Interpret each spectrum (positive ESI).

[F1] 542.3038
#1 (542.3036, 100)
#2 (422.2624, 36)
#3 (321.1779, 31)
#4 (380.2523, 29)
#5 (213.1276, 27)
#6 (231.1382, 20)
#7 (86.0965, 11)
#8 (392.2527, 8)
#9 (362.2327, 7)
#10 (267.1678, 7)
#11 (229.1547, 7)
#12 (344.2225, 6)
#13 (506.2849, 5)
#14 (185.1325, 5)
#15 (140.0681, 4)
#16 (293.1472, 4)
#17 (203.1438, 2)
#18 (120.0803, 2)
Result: The ion is C24H45N3NaO9+. Confidence 0.95. RT 3.0 min.
Annotated peaks: 542.3036 precursor; 422.2624 C20H37N3NaO5+ (loss of C4H8O4); 380.2523 C18H35N3NaO4+ (loss of C6H10O5); 362.2327 C21H32NO4+ (loss of C3H13N2NaO5); 344.2225 C21H30NO3+ (loss of C3H15N2NaO6); 321.1779 C15H26N2NaO4+; 293.1472 C13H22N2NaO4+; 267.1678 C12H24N2NaO3+; 231.1382 C15H19O2+; 229.1547 C11H21N2O3+; 213.1276 C15H17O+; 203.1438 C14H19O+; 185.1325 C14H17+; 140.0681 C5H11NNaO2+; 120.0803 C8H10N+; 86.0965 C5H12N+

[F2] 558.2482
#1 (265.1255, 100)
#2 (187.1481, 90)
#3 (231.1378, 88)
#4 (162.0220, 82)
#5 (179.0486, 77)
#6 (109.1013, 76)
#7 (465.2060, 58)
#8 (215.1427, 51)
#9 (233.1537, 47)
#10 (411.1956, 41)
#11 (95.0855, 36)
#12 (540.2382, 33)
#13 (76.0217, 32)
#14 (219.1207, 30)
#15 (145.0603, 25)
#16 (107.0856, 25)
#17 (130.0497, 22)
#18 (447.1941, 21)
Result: Ion C25H40N3O9S+, likely [M+H]+ of C25H39N3O9S; structure open. Likely class: Carboxylic acids and derivatives. Confidence 0.94. RT 3.0 min.
Annotated peaks: 540.2382 C25H38N3O8S+ (loss of H2O); 465.2060 C23H33N2O6S+ (loss of C2H7NO3); 447.1941 C23H31N2O5S+ (loss of C2H9NO4); 411.1956 C20H31N2O5S+ (loss of C5H9NO4); 265.1255 C15H21O2S+; 233.1537 C15H21O2+; 231.1378 C15H19O2+; 219.1207 C14H19S+; 215.1427 C15H19O+; 187.1481 C14H19+; 162.0220 C5H8NO3S+; 145.0603 C5H9N2O3+; 130.0497 C5H8NO3+; 109.1013 C8H13+; 107.0856 C8H11+; 95.0855 C7H11+; 76.0217 C2H6NS+

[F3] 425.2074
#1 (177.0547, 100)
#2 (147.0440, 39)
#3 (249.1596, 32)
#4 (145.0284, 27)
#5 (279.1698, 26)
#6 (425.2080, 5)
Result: Ion C24H29N2O5+, likely [M+H]+ of C24H28N2O5; structure open. Likely class: Cinnamic acids and derivatives. Confidence 1.00. RT 3.3 min.
Structure candidates for C24H28N2O5 [M+H]+, most likely first: COc1cc(C=CC(=O)NCCCCCNC(=O)C=Cc2ccc(O)cc2)ccc1O (in silico) 22%; other 78%
Annotated peaks: 425.2080 precursor; 279.1698 C15H23N2O3+ (loss of C9H6O2); 249.1596 C14H21N2O2+ (loss of C10H8O3); 177.0547 C10H9O3+; 147.0440 C9H7O2+; 145.0284 C9H5O2+

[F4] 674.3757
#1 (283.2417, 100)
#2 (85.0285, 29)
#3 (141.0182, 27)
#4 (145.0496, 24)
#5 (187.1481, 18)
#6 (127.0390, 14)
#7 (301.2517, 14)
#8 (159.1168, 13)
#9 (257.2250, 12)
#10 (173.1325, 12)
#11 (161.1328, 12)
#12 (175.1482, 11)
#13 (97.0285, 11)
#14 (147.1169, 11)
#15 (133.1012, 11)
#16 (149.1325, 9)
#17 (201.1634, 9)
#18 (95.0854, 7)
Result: Ion C33H56NO13+, likely [M+NH4]+ of C33H52O13; structure open. Confidence 0.92. RT 3.3 min.
Annotated peaks: 301.2517 C21H33O+; 283.2417 C21H31+; 201.1634 C15H21+; 187.1481 C14H19+; 175.1482 C13H19+; 173.1325 C13H17+; 161.1328 C12H17+; 159.1168 C12H15+; 149.1325 C11H17+; 147.1169 C11H15+; 145.0496 C6H9O4+; 141.0182 C6H5O4+; 133.1012 C10H13+; 127.0390 C6H7O3+; 97.0285 C5H5O2+; 95.0854 C7H11+; 85.0285 C4H5O2+

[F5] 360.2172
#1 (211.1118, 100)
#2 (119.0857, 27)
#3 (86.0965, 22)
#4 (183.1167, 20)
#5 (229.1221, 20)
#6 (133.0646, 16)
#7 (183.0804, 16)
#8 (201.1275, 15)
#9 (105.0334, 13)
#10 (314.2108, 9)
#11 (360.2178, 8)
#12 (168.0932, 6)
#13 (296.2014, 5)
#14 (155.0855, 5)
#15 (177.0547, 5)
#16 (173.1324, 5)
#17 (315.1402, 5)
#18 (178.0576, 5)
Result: Tentative composition C21H30NO4+. Confidence 0.81. RT 3.1 min.
Annotated peaks: 360.2178 precursor; 314.2108 C20H28NO2+ (loss of CH2O2); 296.2014 C20H26NO+ (loss of CH2O2 + H2O); 229.1221 C15H17O2+ (loss of C6H13NO2); 211.1118 C15H15O+ (loss of C6H15NO3); 201.1275 C14H17O+ (loss of C7H13NO3); 183.1167 C14H15+ (loss of C7H15NO4); 183.0804 C13H11O+ (loss of C8H19NO3); 177.0547 C10H9O3+ (loss of C11H21NO); 173.1324 C13H17+ (loss of C8H13NO4); 155.0855 C12H11+; 133.0646 C9H9O+; 119.0857 C9H11+; 105.0334 C7H5O+; 86.0965 C5H12N+

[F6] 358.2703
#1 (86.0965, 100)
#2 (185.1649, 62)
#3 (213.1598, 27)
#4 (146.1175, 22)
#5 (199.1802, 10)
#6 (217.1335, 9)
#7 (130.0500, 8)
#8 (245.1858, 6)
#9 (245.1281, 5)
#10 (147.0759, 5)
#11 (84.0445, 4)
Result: Ion C18H36N3O4+, likely [M+H]+ of C18H35N3O4; structure open. Likely class: Polypeptides. Confidence 0.96. RT 3.0 min.
Annotated peaks: 245.1858 C12H25N2O3+ (loss of C6H11NO); 213.1598 C11H21N2O2+ (loss of C7H15NO2); 199.1802 C11H23N2O+ (loss of C7H13NO3); 185.1649 C10H21N2O+ (loss of C8H15NO3); 147.0759 C5H11N2O3+; 146.1175 C7H16NO2+; 130.0500 C5H8NO3+; 86.0965 C5H12N+; 84.0445 C4H6NO+

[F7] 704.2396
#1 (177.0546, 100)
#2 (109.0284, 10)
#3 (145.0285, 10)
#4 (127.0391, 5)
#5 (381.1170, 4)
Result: Ion C30H42NO18+, likely [M+NH4]+ of C30H38O18; structure open. Confidence 0.99. RT 3.2 min.
Structure candidates for C30H38O18 [M+NH4]+, most likely first: COc1cc(C=CC(=O)OCC2OC(COC(C)=O)(OC3OC(COC(C)=O)C(OC(C)=O)C(O)C3OC(C)=O)C(O)C2O)ccc1O 8%; COc1cc(C=CC(=O)OC2C(O)C(CO)OC2(COC(C)=O)OC2OC(COC(C)=O)C(O)C(OC(C)=O)C2OC(C)=O)ccc1O 6%; COc1cc(C=CC(=O)OC2C(O)C(CO)OC2(COC(C)=O)OC2OC(COC(C)=O)C(OC(C)=O)C(OC(C)=O)C2O)ccc1O (in silico) 4%; other 82%
Annotated peaks: 381.1170 C18H21O9+; 177.0546 C10H9O3+; 145.0285 C9H5O2+; 127.0391 C6H7O3+; 109.0284 C6H5O2+

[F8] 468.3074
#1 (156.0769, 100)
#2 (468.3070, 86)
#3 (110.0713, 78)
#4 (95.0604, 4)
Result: The ion is C24H42N3O6+. Likely class: Carboxylic acids and derivatives. Confidence 1.00. RT 3.0 min.
Annotated peaks: 468.3070 precursor; 156.0769 C6H10N3O2+; 110.0713 C5H8N3+; 95.0604 C5H7N2+

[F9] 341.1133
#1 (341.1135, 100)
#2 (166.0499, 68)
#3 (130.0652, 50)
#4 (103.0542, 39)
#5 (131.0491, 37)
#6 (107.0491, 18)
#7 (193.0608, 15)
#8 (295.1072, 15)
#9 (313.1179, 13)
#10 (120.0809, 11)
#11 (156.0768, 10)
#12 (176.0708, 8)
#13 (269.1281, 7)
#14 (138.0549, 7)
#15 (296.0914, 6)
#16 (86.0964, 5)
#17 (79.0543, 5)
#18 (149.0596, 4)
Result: Tentative composition C18H17N2O5+. Confidence 0.66. RT 3.2 min.
Annotated peaks: 341.1135 precursor; 313.1179 C17H17N2O4+ (loss of CO); 296.0914 C17H14NO4+ (loss of CH3NO); 295.1072 C17H15N2O3+ (loss of CH2O2); 269.1281 C16H17N2O2+ (loss of C2O3); 193.0608 C9H9N2O3+ (loss of C9H8O2); 176.0708 C10H10NO2+ (loss of C8H7NO3); 166.0499 C8H8NO3+ (loss of C10H9NO2); 149.0596 C9H9O2+ (loss of C9H8N2O3); 138.0549 C7H8NO2+; 131.0491 C9H7O+; 130.0652 C9H8N+; 120.0809 C8H10N+; 107.0491 C7H7O+; 103.0542 C8H7+; 79.0543 C6H7+

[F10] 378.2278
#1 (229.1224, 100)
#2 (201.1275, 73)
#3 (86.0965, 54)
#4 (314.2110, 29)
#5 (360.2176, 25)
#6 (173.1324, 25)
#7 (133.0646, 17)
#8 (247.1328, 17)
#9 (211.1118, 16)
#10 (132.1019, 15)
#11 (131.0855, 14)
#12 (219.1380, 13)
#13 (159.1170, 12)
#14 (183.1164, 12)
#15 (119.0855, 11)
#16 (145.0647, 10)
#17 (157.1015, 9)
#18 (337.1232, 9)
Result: Ion C21H32NO5+, likely [M+H]+ of C21H31NO5; structure open. Confidence 0.94. RT 3.1 min.
Annotated peaks: 360.2176 C21H30NO4+ (loss of H2O); 314.2110 C20H28NO2+ (loss of CH2O2 + H2O); 247.1328 C15H19O3+ (loss of C6H13NO2); 229.1224 C15H17O2+ (loss of C6H15NO3); 219.1380 C14H19O2+ (loss of C7H13NO3); 201.1275 C14H17O+ (loss of C7H15NO4); 183.1164 C14H15+ (loss of C7H17NO5); 173.1324 C13H17+; 159.1170 C12H15+; 157.1015 C12H13+; 145.0647 C10H9O+; 133.0646 C9H9O+; 132.1019 C6H14NO2+; 131.0855 C10H11+; 119.0855 C9H11+; 86.0965 C5H12N+

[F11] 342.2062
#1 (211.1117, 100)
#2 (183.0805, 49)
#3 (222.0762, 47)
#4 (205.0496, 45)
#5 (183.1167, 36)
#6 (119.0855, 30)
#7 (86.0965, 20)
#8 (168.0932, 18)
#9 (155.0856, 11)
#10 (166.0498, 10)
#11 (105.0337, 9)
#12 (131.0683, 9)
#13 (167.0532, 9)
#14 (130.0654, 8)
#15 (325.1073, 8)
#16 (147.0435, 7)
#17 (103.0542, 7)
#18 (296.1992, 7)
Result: The ion is C21H28NO3+. Likely class: Carboxylic acids and derivatives. Confidence 0.99. RT 3.1 min.
Annotated peaks: 211.1117 C15H15O+ (loss of C6H13NO2); 183.1167 C14H15+ (loss of C7H13NO3); 183.0805 C13H11O+ (loss of C8H17NO2); 168.0932 C13H12+•; 166.0498 C8H8NO3+ (loss of C13H20); 155.0856 C12H11+ (loss of C9H17NO3); 147.0435 C9H7O2+ (loss of C12H21NO); 130.0654 C9H8N+; 119.0855 C9H11+; 105.0337 C7H5O+; 103.0542 C8H7+; 86.0965 C5H12N+

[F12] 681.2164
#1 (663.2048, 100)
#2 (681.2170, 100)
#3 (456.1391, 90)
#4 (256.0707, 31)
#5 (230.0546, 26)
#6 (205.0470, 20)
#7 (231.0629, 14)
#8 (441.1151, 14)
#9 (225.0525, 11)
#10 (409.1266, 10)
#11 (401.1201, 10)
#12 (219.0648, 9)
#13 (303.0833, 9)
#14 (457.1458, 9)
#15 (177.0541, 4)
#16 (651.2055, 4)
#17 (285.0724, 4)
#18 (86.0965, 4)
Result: Ion C33H38NaO14+, likely [M+Na]+ of C33H38O14; structure open. Confidence 0.97. RT 3.3 min.
Annotated peaks: 681.2170 precursor; 663.2048 C33H36NaO13+ (loss of H2O); 651.2055 C32H36NaO13+ (loss of CH2O); 457.1458 C22H26NaO9+; 456.1391 C22H25NaO9+•; 441.1151 C21H22NaO9+; 401.1201 C19H22NaO8+; 303.0833 C14H16NaO6+; 285.0724 C14H14NaO5+; 256.0707 C13H13NaO4+•; 231.0629 C11H12NaO4+; 230.0546 C11H11NaO4+•; 225.0525 C12H10NaO3+; 219.0648 C12H11O4+; 205.0470 C9H10NaO4+; 177.0541 C10H9O3+

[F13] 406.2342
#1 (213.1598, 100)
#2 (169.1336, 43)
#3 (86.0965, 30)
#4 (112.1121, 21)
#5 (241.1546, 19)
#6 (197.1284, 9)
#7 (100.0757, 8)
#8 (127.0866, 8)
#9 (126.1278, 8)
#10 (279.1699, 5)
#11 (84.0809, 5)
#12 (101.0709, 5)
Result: Ion C21H32N3O5+, likely [M+H]+ of C21H31N3O5; structure open. Confidence 0.96. RT 2.9 min.
Annotated peaks: 279.1699 C15H23N2O3+ (loss of C6H9NO2); 241.1546 C12H21N2O3+ (loss of C9H11NO2); 213.1598 C11H21N2O2+ (loss of C10H11NO3); 197.1284 C10H17N2O2+; 169.1336 C9H17N2O+; 127.0866 C6H11N2O+; 126.1278 C8H16N+; 112.1121 C7H14N+; 101.0709 C4H9N2O+; 100.0757 C5H10NO+; 86.0965 C5H12N+; 84.0809 C5H10N+

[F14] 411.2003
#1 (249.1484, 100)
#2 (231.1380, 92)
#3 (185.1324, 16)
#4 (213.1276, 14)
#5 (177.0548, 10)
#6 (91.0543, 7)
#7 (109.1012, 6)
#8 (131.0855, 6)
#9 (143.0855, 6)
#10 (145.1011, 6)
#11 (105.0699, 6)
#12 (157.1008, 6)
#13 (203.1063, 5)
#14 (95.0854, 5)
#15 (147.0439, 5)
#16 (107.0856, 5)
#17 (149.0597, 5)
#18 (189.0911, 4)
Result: Ion C21H31O8+, likely [M+H]+ of C21H30O8; structure open. Confidence 0.94. RT 3.3 min.
Annotated peaks: 249.1484 C15H21O3+ (loss of C6H10O5); 231.1380 C15H19O2+ (loss of C6H12O6); 213.1276 C15H17O+ (loss of C6H14O7); 203.1063 C13H15O2+; 189.0911 C12H13O2+; 185.1324 C14H17+; 177.0548 C10H9O3+; 157.1008 C12H13+; 149.0597 C9H9O2+; 147.0439 C9H7O2+; 145.1011 C11H13+; 143.0855 C11H11+; 131.0855 C10H11+; 109.1012 C8H13+; 107.0856 C8H11+; 105.0699 C8H9+; 95.0854 C7H11+; 91.0543 C7H7+

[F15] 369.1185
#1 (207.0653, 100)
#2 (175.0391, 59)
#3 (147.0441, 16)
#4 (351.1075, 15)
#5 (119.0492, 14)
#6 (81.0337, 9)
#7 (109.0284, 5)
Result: The ion is C17H21O9+. Likely class: Cinnamic acids and derivatives. Confidence 1.00. RT 3.2 min.
Annotated peaks: 351.1075 C17H19O8+ (loss of H2O); 207.0653 C11H11O4+ (loss of C6H10O5); 175.0391 C10H7O3+ (loss of C7H14O6); 147.0441 C9H7O2+; 119.0492 C8H7O+; 109.0284 C6H5O2+; 81.0337 C5H5O+

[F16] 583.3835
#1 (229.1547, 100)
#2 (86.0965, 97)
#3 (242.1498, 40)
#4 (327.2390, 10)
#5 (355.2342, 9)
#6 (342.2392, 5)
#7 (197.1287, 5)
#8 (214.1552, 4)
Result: Ion C28H51N6O7+, likely [M+H]+ of C28H50N6O7; structure open. Likely class: Polypeptides. Confidence 0.99. RT 3.0 min.
Annotated peaks: 355.2342 C17H31N4O4+; 342.2392 C17H32N3O4+; 327.2390 C16H31N4O3+; 242.1498 C11H20N3O3+; 229.1547 C11H21N2O3+; 214.1552 C10H20N3O2+; 197.1287 C10H17N2O2+; 86.0965 C5H12N+

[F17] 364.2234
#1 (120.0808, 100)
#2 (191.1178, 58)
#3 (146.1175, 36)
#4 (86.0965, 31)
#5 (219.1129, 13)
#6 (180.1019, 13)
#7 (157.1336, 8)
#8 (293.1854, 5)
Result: Ion C19H30N3O4+, likely [M+H]+ of C19H29N3O4; structure open. Likely class: Polypeptides. Confidence 0.99. RT 3.0 min.
Structure candidates for C19H29N3O4 [M+H]+, most likely first: COC(=O)C(CC(C)C)NC(=O)C(Cc1ccccc1)NC(=O)C(C)N (in silico) 14%; other 86%
Annotated peaks: 293.1854 C16H25N2O3+ (loss of C3H5NO); 219.1129 C12H15N2O2+ (loss of C7H15NO2); 191.1178 C11H15N2O+ (loss of C8H15NO3); 180.1019 C10H14NO2+ (loss of C9H16N2O2); 157.1336 C8H17N2O+; 146.1175 C7H16NO2+; 120.0808 C8H10N+; 86.0965 C5H12N+

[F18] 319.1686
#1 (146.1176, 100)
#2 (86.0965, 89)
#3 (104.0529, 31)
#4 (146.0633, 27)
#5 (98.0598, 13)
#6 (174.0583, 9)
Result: Ion C14H27N2O4S+, likely [M+H]+ of C14H26N2O4S; structure open. Likely class: Carboxylic acids and derivatives. Confidence 0.99. RT 3.3 min.
Structure candidates for C14H26N2O4S [M+H]+, most likely first: COC(=O)C(CC(C)C)NC(=O)C(CCSC)NC(C)=O (in silico) 20%; other 80%
Annotated peaks: 174.0583 C7H12NO2S+ (loss of C7H15NO2); 146.1176 C7H16NO2+ (loss of C7H11NO2S); 146.0633 C6H12NOS+ (loss of C8H15NO3); 104.0529 C4H10NS+; 98.0598 C5H8NO+; 86.0965 C5H12N+

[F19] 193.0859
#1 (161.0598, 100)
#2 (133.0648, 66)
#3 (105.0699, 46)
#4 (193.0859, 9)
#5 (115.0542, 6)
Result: The ion is C11H13O3+. Likely class: Phenols. Confidence 1.00. RT 3.1 min.
Annotated peaks: 193.0859 precursor; 161.0598 C10H9O2+ (loss of CH4O); 133.0648 C9H9O+ (loss of C2H4O2); 115.0542 C9H7+ (loss of C2H6O3); 105.0699 C8H9+ (loss of C3H4O3)

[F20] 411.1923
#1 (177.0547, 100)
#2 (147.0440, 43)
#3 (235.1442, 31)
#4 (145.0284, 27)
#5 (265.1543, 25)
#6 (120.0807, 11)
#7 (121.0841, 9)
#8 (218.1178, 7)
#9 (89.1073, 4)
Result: The ion is C23H27N2O5+. Confidence 1.00. RT 3.1 min.
Annotated peaks: 265.1543 C14H21N2O3+ (loss of C9H6O2); 235.1442 C13H19N2O2+ (loss of C10H8O3); 218.1178 C13H16NO2+ (loss of C10H11NO3); 177.0547 C10H9O3+; 147.0440 C9H7O2+; 145.0284 C9H5O2+; 120.0807 C8H10N+; 89.1073 C4H13N2+

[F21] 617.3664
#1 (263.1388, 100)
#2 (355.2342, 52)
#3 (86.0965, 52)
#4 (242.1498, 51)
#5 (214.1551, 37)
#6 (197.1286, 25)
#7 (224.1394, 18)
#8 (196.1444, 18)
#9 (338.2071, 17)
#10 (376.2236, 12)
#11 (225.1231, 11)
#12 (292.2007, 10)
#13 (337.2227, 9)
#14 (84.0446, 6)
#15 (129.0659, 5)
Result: Ion C31H49N6O7+, likely [M+H]+ of C31H48N6O7; structure open. Likely class: Polypeptides. Confidence 0.91. RT 3.2 min.
Annotated peaks: 376.2236 C20H30N3O4+; 355.2342 C17H31N4O4+; 338.2071 C17H28N3O4+; 263.1388 C14H19N2O3+; 242.1498 C11H20N3O3+; 225.1231 C11H17N2O3+; 224.1394 C11H18N3O2+; 214.1551 C10H20N3O2+; 197.1286 C10H17N2O2+; 196.1444 C10H18N3O+; 129.0659 C5H9N2O2+; 86.0965 C5H12N+; 84.0446 C4H6NO+

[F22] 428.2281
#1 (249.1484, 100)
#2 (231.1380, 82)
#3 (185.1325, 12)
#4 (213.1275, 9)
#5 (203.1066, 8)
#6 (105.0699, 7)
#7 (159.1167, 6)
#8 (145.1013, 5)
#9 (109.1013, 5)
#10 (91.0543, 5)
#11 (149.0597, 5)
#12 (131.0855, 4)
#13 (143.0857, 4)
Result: Ion C21H34NO8+, likely [M+NH4]+ of C21H30O8; structure open. Likely class: Prenol lipids. Confidence 0.94. RT 3.3 min.
Annotated peaks: 249.1484 C15H21O3+ (loss of C6H13NO5); 231.1380 C15H19O2+ (loss of C6H15NO6); 213.1275 C15H17O+; 203.1066 C13H15O2+; 185.1325 C14H17+; 159.1167 C12H15+; 149.0597 C9H9O2+; 145.1013 C11H13+; 143.0857 C11H11+; 131.0855 C10H11+; 109.1013 C8H13+; 105.0699 C8H9+; 91.0543 C7H7+

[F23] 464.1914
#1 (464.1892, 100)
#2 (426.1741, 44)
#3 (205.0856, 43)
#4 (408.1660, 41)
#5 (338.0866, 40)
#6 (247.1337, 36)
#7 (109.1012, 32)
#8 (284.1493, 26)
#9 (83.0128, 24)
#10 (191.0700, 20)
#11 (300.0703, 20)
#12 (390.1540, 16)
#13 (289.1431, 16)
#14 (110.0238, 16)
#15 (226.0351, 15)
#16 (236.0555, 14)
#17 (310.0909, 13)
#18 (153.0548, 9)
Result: Tentative composition C23H30NO9+. Confidence 0.81. RT 3.3 min.
Annotated peaks: 464.1892 precursor; 426.1741 C20H28NO9+ (loss of C3H2); 408.1660 C20H26NO8+ (loss of C3H4O); 390.1540 C20H24NO7+ (loss of C3H6O2); 338.0866 C15H16NO8+ (loss of C8H14O); 310.0909 C14H16NO7+ (loss of C9H14O2); 300.0703 C12H14NO8+ (loss of C11H16O); 289.1431 C17H21O4+ (loss of C6H9NO5); 284.1493 C14H22NO5+ (loss of C9H8O4); 247.1337 C15H19O3+; 236.0555 C11H10NO5+; 226.0351 C9H8NO6+; 205.0856 C12H13O3+; 191.0700 C11H11O3+; 153.0548 C8H9O3+; 110.0238 C5H4NO2+; 109.1012 C8H13+; 83.0128 C4H3O2+

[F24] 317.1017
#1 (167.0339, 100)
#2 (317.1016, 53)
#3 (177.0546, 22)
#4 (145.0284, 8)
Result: Ion C17H17O6+, likely [M+H]+ of C17H16O6; structure open. Confidence 1.00. RT 3.0 min.
Structure candidates for C17H16O6 [M+H]+, most likely first: COc1cc(O)c(C(=O)C=Cc2ccc(O)c(OC)c2)c(O)c1 10%; Eriodictyol 7,3'-dimethyl ether, COc1cc(O)c2c(c1)OC(c1ccc(O)c(OC)c1)CC2=O 8%; other 82%
Annotated peaks: 317.1016 precursor; 177.0546 C10H9O3+ (loss of C7H8O3); 167.0339 C8H7O4+ (loss of C9H10O2); 145.0284 C9H5O2+ (loss of C8H12O4)

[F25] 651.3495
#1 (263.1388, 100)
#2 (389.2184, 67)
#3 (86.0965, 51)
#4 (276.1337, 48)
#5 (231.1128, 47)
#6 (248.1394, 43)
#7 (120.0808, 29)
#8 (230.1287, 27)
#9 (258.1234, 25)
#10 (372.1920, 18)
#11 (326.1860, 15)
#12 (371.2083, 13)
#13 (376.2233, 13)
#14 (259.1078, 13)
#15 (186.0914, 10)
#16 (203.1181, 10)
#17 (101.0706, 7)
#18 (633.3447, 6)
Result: Ion C34H47N6O7+, likely [M+H]+ of C34H46N6O7; structure open. Confidence 0.99. RT 3.2 min.
Annotated peaks: 389.2184 C20H29N4O4+; 376.2233 C20H30N3O4+; 372.1920 C20H26N3O4+; 326.1860 C19H24N3O2+; 276.1337 C14H18N3O3+; 263.1388 C14H19N2O3+; 259.1078 C14H15N2O3+; 258.1234 C14H16N3O2+; 248.1394 C13H18N3O2+; 231.1128 C13H15N2O2+; 230.1287 C13H16N3O+; 203.1181 C12H15N2O+; 186.0914 C12H12NO+; 120.0808 C8H10N+; 101.0706 C4H9N2O+; 86.0965 C5H12N+

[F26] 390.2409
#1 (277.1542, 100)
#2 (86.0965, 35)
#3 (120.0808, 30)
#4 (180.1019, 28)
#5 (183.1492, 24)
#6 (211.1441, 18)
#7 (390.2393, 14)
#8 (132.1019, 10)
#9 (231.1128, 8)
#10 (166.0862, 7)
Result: Ion C21H32N3O4+, likely [M+H]+ of C21H31N3O4; structure open. Confidence 1.00. RT 3.0 min.
Structure candidates for C21H31N3O4 [M+H]+, most likely first: COC(=O)C(Cc1ccccc1)NC(=O)C1CCCN1C(=O)C(N)CC(C)C (in silico) 18%; CCC(C)C(N)C(=O)N1CCCC1C(=O)NC(Cc1ccccc1)C(=O)OC (in silico) 3%; other 79%
Annotated peaks: 390.2393 precursor; 277.1542 C15H21N2O3+ (loss of C6H11NO); 231.1128 C13H15N2O2+ (loss of C8H17NO2); 211.1441 C11H19N2O2+ (loss of C10H13NO2); 183.1492 C10H19N2O+; 180.1019 C10H14NO2+; 166.0862 C9H12NO2+; 132.1019 C6H14NO2+; 120.0808 C8H10N+; 86.0965 C5H12N+

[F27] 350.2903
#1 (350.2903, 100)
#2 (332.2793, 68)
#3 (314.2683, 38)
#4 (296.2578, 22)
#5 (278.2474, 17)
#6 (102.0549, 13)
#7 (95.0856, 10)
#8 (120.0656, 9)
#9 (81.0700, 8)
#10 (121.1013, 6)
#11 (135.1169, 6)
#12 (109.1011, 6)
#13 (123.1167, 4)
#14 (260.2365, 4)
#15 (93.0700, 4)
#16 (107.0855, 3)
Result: Ion C18H40NO5+, likely [M+H]+ of C18H39NO5; structure open. Confidence 0.97. RT 3.2 min.
Annotated peaks: 350.2903 precursor; 332.2793 C18H38NO4+ (loss of H2O); 314.2683 C18H36NO3+ (loss of 2 H2O); 296.2578 C18H34NO2+ (loss of 3 H2O); 278.2474 C18H32NO+ (loss of H8O4); 260.2365 C18H30N+ (loss of H10O5); 135.1169 C10H15+; 123.1167 C9H15+; 121.1013 C9H13+; 120.0656 C4H10NO3+; 109.1011 C8H13+; 107.0855 C8H11+; 102.0549 C4H8NO2+; 95.0856 C7H11+; 93.0700 C7H9+; 81.0700 C6H9+

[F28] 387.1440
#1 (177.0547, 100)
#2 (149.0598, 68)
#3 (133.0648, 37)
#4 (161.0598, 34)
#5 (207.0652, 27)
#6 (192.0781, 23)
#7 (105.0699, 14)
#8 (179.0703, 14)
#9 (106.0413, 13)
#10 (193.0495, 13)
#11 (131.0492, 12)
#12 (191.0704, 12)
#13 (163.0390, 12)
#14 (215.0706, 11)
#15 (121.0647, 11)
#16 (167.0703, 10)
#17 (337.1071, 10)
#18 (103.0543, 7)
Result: The ion is C21H23O7+. Confidence 1.00. RT 3.1 min.
Annotated peaks: 337.1071 C20H17O5+ (loss of CH6O2); 215.0706 C13H11O3+ (loss of C8H12O4); 207.0652 C11H11O4+ (loss of C10H12O3); 193.0495 C10H9O4+ (loss of C11H14O3); 192.0781 C11H12O3+•; 191.0704 C11H11O3+ (loss of C10H12O4); 179.0703 C10H11O3+; 177.0547 C10H9O3+; 167.0703 C9H11O3+; 163.0390 C9H7O3+; 161.0598 C10H9O2+; 149.0598 C9H9O2+; 133.0648 C9H9O+; 131.0492 C9H7O+; 121.0647 C8H9O+; 106.0413 C7H6O+•; 105.0699 C8H9+; 103.0543 C8H7+

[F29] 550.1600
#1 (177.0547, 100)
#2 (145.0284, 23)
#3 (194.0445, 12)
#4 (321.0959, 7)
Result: No confident match or formula. RT 3.2 min.

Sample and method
Organism: Zea mays, Bacillus subtilis
Acquired on: Q-Exactive
Preparation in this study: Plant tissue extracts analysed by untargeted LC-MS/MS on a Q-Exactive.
Material: seed
Time: time point T4
Title: Corn Time Laps II
Accession: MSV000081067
